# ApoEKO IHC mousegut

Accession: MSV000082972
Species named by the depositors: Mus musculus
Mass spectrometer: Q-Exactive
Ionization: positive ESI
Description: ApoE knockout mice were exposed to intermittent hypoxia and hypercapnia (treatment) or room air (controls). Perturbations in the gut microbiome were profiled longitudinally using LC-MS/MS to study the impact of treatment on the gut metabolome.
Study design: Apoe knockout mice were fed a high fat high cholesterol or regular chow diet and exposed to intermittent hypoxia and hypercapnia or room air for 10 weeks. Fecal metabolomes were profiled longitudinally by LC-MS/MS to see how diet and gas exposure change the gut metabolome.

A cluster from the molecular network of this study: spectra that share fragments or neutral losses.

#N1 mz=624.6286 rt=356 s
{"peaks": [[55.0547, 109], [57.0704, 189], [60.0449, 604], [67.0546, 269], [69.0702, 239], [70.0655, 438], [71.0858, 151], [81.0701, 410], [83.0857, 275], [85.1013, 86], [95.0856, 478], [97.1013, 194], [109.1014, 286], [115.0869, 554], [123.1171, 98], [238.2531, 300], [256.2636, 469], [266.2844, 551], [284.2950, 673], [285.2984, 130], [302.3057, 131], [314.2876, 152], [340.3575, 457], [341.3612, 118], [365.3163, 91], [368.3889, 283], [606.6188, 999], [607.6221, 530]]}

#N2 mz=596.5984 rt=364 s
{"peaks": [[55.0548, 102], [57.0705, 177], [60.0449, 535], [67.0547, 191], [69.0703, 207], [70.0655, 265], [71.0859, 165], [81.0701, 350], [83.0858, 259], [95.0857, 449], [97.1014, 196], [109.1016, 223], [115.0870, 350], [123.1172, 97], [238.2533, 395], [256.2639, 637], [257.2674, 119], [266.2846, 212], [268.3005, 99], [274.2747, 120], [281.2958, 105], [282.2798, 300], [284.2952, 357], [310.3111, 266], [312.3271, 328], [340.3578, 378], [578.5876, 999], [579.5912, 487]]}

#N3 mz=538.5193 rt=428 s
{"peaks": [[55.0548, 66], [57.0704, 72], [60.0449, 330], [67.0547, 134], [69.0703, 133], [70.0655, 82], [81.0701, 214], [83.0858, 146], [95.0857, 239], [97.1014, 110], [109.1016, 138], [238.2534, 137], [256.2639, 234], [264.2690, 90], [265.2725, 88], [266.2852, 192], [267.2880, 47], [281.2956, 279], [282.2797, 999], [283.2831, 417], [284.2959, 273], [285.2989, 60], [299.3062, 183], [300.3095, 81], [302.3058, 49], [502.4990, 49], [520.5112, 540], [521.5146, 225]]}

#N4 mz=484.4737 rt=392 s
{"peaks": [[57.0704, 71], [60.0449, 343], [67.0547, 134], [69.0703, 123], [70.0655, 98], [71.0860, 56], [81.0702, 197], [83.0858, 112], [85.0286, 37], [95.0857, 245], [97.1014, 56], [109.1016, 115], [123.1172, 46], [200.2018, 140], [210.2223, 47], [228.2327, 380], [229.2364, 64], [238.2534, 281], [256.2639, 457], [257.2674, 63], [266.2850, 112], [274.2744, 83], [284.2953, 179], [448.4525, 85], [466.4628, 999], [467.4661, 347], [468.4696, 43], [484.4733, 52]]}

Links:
N1 = N4 +C10H20 (140.1549)
N3 = N4 +C4H6 (54.0456)
N2 = N4 +C8H16 (112.1247)

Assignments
N4: Ion C30H62NO3+, likely [M+H]+ of C30H61NO3; structure open. Class: Sphingolipids.
N1: Ion C40H82NO3+, likely [M+H]+ of C40H81NO3; structure open. Class: Sphingolipids.
N3: The ion is C34H68NO3+. This ion alone may not settle the call. (p = 0.95)
N2: Ion C38H78NO3+, likely [M+H]+ of C38H77NO3; structure open. (p = 0.99)
